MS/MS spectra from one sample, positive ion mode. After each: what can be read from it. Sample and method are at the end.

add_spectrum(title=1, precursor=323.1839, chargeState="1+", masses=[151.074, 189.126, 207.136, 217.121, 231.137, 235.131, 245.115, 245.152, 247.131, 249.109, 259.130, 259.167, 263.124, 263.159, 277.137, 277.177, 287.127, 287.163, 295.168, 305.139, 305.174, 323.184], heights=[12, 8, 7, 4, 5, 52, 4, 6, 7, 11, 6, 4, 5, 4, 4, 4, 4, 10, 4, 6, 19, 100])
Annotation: The ion is C18H27O5+. (p = 0.98). Elutes at 5.9 min.
Annotated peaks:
- 323.184: precursor
- 305.174: C18H25O4+
- 287.163: C18H23O3+
- 259.167: C17H23O2+
- 247.131: C15H19O3+
- 245.152: C16H21O2+
- 245.115: C15H17O3+
- 235.131: C14H19O3+
- 231.137: C15H19O2+
- 217.121: C14H17O2+
- 207.136: C13H19O2+
- 189.126: C13H17O+
- 151.074: C9H11O2+

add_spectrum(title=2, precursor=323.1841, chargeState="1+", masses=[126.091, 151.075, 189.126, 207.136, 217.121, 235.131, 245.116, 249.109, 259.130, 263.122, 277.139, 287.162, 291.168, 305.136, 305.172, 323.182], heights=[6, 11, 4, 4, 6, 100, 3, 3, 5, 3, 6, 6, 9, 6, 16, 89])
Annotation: The ion is C18H27O5+. (p = 1.00). Elutes at 5.5 min.
Annotated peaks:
- 323.182: precursor
- 305.172: C18H25O4+
- 287.162: C18H23O3+
- 259.130: C16H19O3+
- 235.131: C14H19O3+
- 217.121: C14H17O2+
- 207.136: C13H19O2+
- 151.075: C9H11O2+

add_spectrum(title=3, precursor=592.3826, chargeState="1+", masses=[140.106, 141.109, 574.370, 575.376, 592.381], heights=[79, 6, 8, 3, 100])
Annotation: The ion is C33H54NO8+. (p = 0.91). Elutes at 5.2 min.
Annotated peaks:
- 592.381: precursor
- 574.370: C33H52NO7+
- 140.106: C8H14NO+

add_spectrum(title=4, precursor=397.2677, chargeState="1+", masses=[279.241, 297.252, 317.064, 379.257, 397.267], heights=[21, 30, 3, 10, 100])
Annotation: Tentative composition C21H37N2O5+. (p = 0.57). Elutes at 5.2 min.
Annotated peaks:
- 397.267: precursor
- 379.257: C21H35N2O4+
- 297.252: C17H33N2O2+
- 279.241: C17H31N2O+

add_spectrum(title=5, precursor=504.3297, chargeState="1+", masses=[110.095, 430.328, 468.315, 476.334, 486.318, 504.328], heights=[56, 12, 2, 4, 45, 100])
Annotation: Likely formula C29H45NO6 ([M+H]+, ion C29H46NO6+). (p = 0.92). Elutes at 6.2 min.
Annotated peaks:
- 504.328: precursor
- 486.318: C29H44NO5+
- 476.334: C28H46NO5+
- 430.328: C27H44NO3+
- 110.095: C7H12N+

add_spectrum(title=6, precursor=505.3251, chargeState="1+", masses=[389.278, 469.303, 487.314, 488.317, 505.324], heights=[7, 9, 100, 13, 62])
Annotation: The ion is C28H45N2O6+. (p = 0.95). Elutes at 6.2 min.
Annotated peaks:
- 505.324: precursor
- 487.314: C28H43N2O5+
- 469.303: C28H41N2O4+
- 389.278: C23H37N2O3+

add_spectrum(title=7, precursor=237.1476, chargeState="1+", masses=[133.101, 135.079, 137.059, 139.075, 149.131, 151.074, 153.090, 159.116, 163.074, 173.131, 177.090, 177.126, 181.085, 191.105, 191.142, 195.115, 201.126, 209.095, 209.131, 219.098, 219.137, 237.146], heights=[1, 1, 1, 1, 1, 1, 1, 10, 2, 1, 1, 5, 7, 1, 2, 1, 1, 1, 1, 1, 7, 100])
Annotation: Likely formula C14H20O3 ([M+H]+, ion C14H21O3+). (p = 0.87). Elutes at 5.8 min.
Annotated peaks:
- 237.146: precursor
- 219.137: C14H19O2+
- 201.126: C14H17O+
- 191.142: C13H19O+
- 191.105: C12H15O2+
- 181.085: C10H13O3+
- 177.126: C12H17O+
- 177.090: C11H13O2+
- 173.131: C13H17+
- 163.074: C10H11O2+
- 159.116: C12H15+
- 153.090: C9H13O2+
- 151.074: C9H11O2+
- 149.131: C11H17+
- 139.075: C8H11O2+
- 137.059: C8H9O2+
- 135.079: C9H11O+
- 133.101: C10H13+

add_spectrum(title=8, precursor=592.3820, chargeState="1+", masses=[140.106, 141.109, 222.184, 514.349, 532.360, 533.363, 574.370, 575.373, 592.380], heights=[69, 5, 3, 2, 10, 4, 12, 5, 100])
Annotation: The ion is C33H54NO8+. (p = 0.91). Elutes at 6.0 min.
Annotated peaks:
- 592.380: precursor
- 574.370: C33H52NO7+
- 532.360: C31H50NO6+
- 140.106: C8H14NO+

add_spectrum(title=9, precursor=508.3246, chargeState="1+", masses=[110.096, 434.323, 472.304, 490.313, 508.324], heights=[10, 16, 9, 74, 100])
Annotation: The ion is C28H46NO7+. (p = 1.00). Elutes at 5.4 min.
Annotated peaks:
- 508.324: precursor
- 490.313: C28H44NO6+
- 472.304: C28H42NO5+
- 434.323: C26H44NO4+
- 110.096: C7H12N+

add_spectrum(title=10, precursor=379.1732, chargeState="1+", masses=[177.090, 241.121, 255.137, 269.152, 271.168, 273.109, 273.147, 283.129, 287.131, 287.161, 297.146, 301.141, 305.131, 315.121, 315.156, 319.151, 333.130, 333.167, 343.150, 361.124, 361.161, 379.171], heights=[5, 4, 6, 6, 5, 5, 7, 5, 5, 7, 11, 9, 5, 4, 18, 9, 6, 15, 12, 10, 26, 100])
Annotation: Likely formula C20H26O7 ([M+H]+, ion C20H27O7+). (p = 0.95). Elutes at 5.3 min.
Annotated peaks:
- 379.171: precursor
- 361.161: C20H25O6+
- 333.167: C19H25O5+
- 319.151: C18H23O5+
- 315.156: C19H23O4+
- 315.121: C18H19O5+
- 301.141: C18H21O4+
- 297.146: C19H21O3+
- 273.147: C17H21O3+
- 273.109: C16H17O4+
- 271.168: C18H23O2+
- 269.152: C18H21O2+
- 255.137: C17H19O2+
- 241.121: C16H17O2+
- 177.090: C11H13O2+

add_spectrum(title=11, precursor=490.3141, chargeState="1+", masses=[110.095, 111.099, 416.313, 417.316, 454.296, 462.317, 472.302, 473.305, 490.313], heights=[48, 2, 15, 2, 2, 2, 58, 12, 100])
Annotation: Tentative composition C28H44NO6+. (p = 0.62). Elutes at 6.1 min.
Structure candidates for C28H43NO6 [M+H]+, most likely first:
- Borrelidin, CC1CC(C)CC(C)C(O)C(C#N)=CC=CCC(C2CCCC2C(=O)O)OC(=O)CC(O)C(C)C1: 0.18
- something else: 0.82
Annotated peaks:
- 490.313: precursor
- 472.302: C28H42NO5+
- 416.313: C26H42NO3+
- 110.095: C7H12N+

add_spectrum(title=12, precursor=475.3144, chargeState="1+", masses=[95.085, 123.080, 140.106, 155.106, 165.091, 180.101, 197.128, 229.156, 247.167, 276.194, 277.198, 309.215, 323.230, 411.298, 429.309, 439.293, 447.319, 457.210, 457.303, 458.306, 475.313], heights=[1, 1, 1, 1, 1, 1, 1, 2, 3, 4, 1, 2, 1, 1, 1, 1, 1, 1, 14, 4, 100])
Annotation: The ion is C27H43N2O5+. (p = 0.99). Elutes at 6.3 min.
Annotated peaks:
- 475.313: precursor
- 457.303: C27H41N2O4+
- 447.319: C26H43N2O4+
- 439.293: C27H39N2O3+
- 429.309: C26H41N2O3+
- 411.298: C26H39N2O2+
- 323.230: C18H31N2O3+
- 309.215: C17H29N2O3+
- 276.194: C17H26NO2+
- 247.167: C16H23O2+
- 197.128: C10H17N2O2+
- 180.101: C10H14NO2+
- 140.106: C8H14NO+
- 95.085: C7H11+

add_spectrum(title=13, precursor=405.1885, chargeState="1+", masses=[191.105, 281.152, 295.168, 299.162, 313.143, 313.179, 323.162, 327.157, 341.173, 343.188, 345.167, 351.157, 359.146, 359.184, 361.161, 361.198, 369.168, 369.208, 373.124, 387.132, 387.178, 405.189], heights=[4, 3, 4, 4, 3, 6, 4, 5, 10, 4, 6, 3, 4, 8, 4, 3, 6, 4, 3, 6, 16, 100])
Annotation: Likely formula C22H28O7 ([M+H]+, ion C22H29O7+). Class: Prenol lipids. (p = 0.90). Elutes at 6.0 min.
Annotated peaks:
- 405.189: precursor
- 387.178: C22H27O6+
- 369.168: C22H25O5+
- 361.198: C21H29O5+
- 359.184: C21H27O5+
- 359.146: C20H23O6+
- 351.157: C22H23O4+
- 345.167: C20H25O5+
- 343.188: C21H27O4+
- 341.173: C21H25O4+
- 327.157: C20H23O4+
- 323.162: C21H23O3+
- 313.179: C20H25O3+
- 299.162: C19H23O3+
- 295.168: C20H23O2+
- 281.152: C19H21O2+
- 191.105: C12H15O2+

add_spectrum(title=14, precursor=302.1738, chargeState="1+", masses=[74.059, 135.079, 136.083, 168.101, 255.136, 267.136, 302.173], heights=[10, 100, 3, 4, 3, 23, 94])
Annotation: The ion is C18H24NO3+. Class: Benzene and substituted derivatives. (p = 1.00). Elutes at 5.0 min.
Annotated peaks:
- 302.173: precursor
- 267.136: C18H19O2+
- 135.079: C9H11O+
- 74.059: C3H8NO+

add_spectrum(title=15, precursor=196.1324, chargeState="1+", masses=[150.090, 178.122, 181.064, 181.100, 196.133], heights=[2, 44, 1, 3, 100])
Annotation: The ion is C11H18NO2+. (p = 1.00). Elutes at 5.3 min.
Annotated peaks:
- 196.133: precursor
- 178.122: C11H16NO+
- 150.090: C9H12NO+

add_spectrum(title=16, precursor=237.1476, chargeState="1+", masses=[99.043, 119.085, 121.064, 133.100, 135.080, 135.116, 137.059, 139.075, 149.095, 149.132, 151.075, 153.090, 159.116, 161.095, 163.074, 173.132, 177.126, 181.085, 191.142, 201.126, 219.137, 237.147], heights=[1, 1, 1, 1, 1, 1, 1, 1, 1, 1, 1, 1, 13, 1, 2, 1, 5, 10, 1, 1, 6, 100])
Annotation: The ion is C14H21O3+. (p = 1.00). Elutes at 5.4 min.
Annotated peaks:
- 237.147: precursor
- 219.137: C14H19O2+
- 201.126: C14H17O+
- 191.142: C13H19O+
- 181.085: C10H13O3+
- 177.126: C12H17O+
- 173.132: C13H17+
- 163.074: C10H11O2+
- 161.095: C11H13O+
- 159.116: C12H15+
- 153.090: C9H13O2+
- 151.075: C9H11O2+
- 149.132: C11H17+
- 149.095: C10H13O+
- 139.075: C8H11O2+
- 137.059: C8H9O2+
- 135.116: C10H15+
- 135.080: C9H11O+
- 133.100: C10H13+
- 121.064: C8H9O+
- 119.085: C9H11+
- 99.043: C5H7O2+

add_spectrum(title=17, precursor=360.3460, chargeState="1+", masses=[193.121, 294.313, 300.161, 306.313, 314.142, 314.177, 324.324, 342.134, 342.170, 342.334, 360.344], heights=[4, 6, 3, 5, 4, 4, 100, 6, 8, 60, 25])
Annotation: Likely formula C21H45NO3 ([M+H]+, ion C21H46NO3+). (p = 0.95). Elutes at 5.5 min.
Annotated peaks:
- 360.344: precursor
- 342.334: C21H44NO2+
- 324.324: C21H42NO+
- 306.313: C21H40N+
- 294.313: C20H40N+

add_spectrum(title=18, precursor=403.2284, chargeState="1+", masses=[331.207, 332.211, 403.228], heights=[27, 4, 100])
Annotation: The ion is C18H36NaO8+. (p = 0.95). Elutes at 5.8 min.
Annotated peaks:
- 403.228: precursor
- 331.207: C15H32NaO6+

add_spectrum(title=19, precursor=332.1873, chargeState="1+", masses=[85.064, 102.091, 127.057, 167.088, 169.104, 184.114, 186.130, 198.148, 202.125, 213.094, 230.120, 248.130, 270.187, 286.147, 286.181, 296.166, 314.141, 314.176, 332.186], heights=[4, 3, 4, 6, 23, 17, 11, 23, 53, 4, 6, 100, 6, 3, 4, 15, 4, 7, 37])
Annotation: Likely formula C16H29NO4S ([M+H]+, ion C16H30NO4S+). (p = 0.92). Elutes at 6.1 min.
Annotated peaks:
- 332.186: precursor
- 314.176: C16H28NO3S+
- 296.166: C16H26NO2S+
- 270.187: C15H28NOS+
- 248.130: C11H22NO3S+
- 230.120: C11H20NO2S+
- 213.094: C11H17O2S+
- 202.125: C10H20NOS+
- 198.148: C11H20NO2+
- 186.130: C10H20NS+
- 184.114: C10H18NS+
- 169.104: C10H17S+
- 167.088: C10H15S+

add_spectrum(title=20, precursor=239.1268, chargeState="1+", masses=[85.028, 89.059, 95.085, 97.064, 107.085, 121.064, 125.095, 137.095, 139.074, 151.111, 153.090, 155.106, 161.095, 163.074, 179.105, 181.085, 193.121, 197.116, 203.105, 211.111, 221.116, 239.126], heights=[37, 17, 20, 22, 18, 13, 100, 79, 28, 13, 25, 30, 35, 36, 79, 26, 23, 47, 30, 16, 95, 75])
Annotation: Likely formula C13H18O4 ([M+H]+, ion C13H19O4+). (p = 0.94). Elutes at 5.4 min.
Annotated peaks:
- 239.126: precursor
- 221.116: C13H17O3+
- 203.105: C13H15O2+
- 197.116: C11H17O3+
- 193.121: C12H17O2+
- 181.085: C10H13O3+
- 179.105: C11H15O2+
- 163.074: C10H11O2+
- 161.095: C11H13O+
- 155.106: C9H15O2+
- 153.090: C9H13O2+
- 151.111: C10H15O+
- 139.074: C8H11O2+
- 137.095: C9H13O+
- 125.095: C8H13O+
- 121.064: C8H9O+
- 107.085: C8H11+
- 97.064: C6H9O+
- 95.085: C7H11+
- 89.059: C4H9O2+
- 85.028: C4H5O2+

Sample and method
Source given for the study: environmental samples
Mass spectrometer: LTQ Orbitrap Elite
This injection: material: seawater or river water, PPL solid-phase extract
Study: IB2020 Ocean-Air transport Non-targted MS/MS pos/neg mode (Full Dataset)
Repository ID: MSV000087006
